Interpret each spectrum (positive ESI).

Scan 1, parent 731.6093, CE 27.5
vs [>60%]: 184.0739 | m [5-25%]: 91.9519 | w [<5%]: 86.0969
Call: Fragments are those of a sphingomyelin. Mass fits SM 36:1;O2, C41H83N2O6P, as [M+H]+. RT = 10.9 min.
Peak formulas, by exact mass: 184.0739 = C5H15NO4P+; 86.0969 = C5H12N+

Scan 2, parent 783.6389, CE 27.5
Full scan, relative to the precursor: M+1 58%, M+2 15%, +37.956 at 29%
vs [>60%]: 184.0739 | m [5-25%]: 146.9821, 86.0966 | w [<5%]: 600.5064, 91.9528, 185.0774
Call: Ion C45H88N2O6P+, likely [M+H]+ of C45H87N2O6P; structure open. Likely class: Sphingolipids. RT = 10.9 min.
Peak formulas, by exact mass: 184.0739 = C5H15NO4P+; 86.0966 = C5H12N+

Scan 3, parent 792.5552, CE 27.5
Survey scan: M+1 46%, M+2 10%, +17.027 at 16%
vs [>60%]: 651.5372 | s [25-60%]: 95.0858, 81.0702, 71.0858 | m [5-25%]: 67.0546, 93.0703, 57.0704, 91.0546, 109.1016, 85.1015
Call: Composition C45H79NO8P+; not identified further. Likely class: Glycerophospholipids. RT = 10.9 min.
Peak formulas, by exact mass: 651.5372 = C43H71O4+; 109.1016 = C8H13+; 95.0858 = C7H11+; 93.0703 = C7H9+; 91.0546 = C7H7+; 85.1015 = C6H13+; 81.0702 = C6H9+; 71.0858 = C5H11+; 67.0546 = C5H7+; 57.0704 = C4H9+

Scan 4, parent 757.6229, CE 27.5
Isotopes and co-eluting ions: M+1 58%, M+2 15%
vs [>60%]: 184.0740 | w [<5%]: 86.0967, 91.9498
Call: Fragments are those of a sphingomyelin. Mass fits SM 38:2;O2, C43H85N2O6P, as [M+H]+. Sum composition; the individual chains are not resolved. RT = 10.9 min.
Peak formulas, by exact mass: 184.0740 = C5H15NO4P+

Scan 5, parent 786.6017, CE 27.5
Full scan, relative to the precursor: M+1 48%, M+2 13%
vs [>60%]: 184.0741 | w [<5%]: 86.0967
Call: Composition C44H85NO8P+; not identified further. Likely class: Glycerophospholipids. RT = 11.0 min.
Peak formulas, by exact mass: 184.0741 = C5H15NO4P+

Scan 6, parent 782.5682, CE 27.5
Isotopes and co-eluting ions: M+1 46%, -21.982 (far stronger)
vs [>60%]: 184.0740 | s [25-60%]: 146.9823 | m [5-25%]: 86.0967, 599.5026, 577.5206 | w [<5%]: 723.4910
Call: Composition C42H82NNaO8P+; not identified further. Likely class: Glycerophospholipids. RT = 11.0 min.
Peak formulas, by exact mass: 146.9823 = C2H5NaO4P+; 86.0967 = C5H12N+

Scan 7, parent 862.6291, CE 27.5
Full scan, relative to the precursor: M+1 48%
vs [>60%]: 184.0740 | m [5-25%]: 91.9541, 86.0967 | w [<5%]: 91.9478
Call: Lipid: PC 42:6 (C50H88NO8P, [M+H]+). RT = 11.1 min.
Peak formulas, by exact mass: 184.0740 = C5H15NO4P+; 86.0967 = C5H12N+

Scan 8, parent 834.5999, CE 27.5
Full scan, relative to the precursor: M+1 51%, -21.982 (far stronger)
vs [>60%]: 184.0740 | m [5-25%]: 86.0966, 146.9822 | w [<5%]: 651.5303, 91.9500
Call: Lipid PC 40:6 (C48H84NO8P, [M+H]+); chains and positions are not fixed. RT = 11.1 min.
Peak formulas, by exact mass: 184.0740 = C5H15NO4P+; 86.0966 = C5H12N+

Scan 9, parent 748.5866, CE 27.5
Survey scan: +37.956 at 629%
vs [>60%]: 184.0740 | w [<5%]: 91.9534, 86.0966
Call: Ion C41H83NO8P+, likely [M+H]+ of C41H82NO8P; structure open. Likely class: Glycerophospholipids. RT = 11.1 min.
Peak formulas, by exact mass: 184.0740 = C5H15NO4P+

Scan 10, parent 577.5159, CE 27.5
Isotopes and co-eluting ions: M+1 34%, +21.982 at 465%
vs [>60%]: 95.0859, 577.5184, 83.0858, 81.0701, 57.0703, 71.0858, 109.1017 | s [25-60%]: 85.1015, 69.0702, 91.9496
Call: Composition C37H69O4+; not identified further. Likely class: Glycerolipids. RT = 11.1 min.
Peak formulas, by exact mass: 577.5184 = C37H69O4+ precursor; 109.1017 = C8H13+; 95.0859 = C7H11+; 85.1015 = C6H13+; 83.0858 = C6H11+; 81.0701 = C6H9+; 71.0858 = C5H11+; 69.0702 = C5H9+; 57.0703 = C4H9+

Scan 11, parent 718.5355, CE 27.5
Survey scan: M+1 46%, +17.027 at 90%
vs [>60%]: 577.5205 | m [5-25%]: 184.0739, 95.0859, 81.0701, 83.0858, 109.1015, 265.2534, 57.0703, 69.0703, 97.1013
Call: Composition C39H77NO8P+; not identified further. Likely class: Glycerophospholipids. RT = 11.1 min.
Peak formulas, by exact mass: 577.5205 = C37H69O4+; 265.2534 = C18H33O+; 184.0739 = C5H15NO4P+; 109.1015 = C8H13+; 97.1013 = C7H13+; 95.0859 = C7H11+; 83.0858 = C6H11+; 81.0701 = C6H9+; 69.0703 = C5H9+; 57.0703 = C4H9+

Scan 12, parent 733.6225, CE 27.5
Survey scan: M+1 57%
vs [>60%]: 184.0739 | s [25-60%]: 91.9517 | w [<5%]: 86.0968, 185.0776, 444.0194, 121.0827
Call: Level 3: SM 36:0;O2 | C41H85N2O6P | [M+H]+. RT = 11.4 min.
Peak formulas, by exact mass: 184.0739 = C5H15NO4P+

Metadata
Sample origin: Mus musculus
MS platform: Thermo Q Exactive Orbitrap
Medium: control diet
Treatment: dimethyl fumarate
Material: blood plasma
This injection: sample source: Plasma; diet: ctrl; chromatography: Reversed phase; Thermo Acclaim C30 (150 x 2.1mm,3um)
Data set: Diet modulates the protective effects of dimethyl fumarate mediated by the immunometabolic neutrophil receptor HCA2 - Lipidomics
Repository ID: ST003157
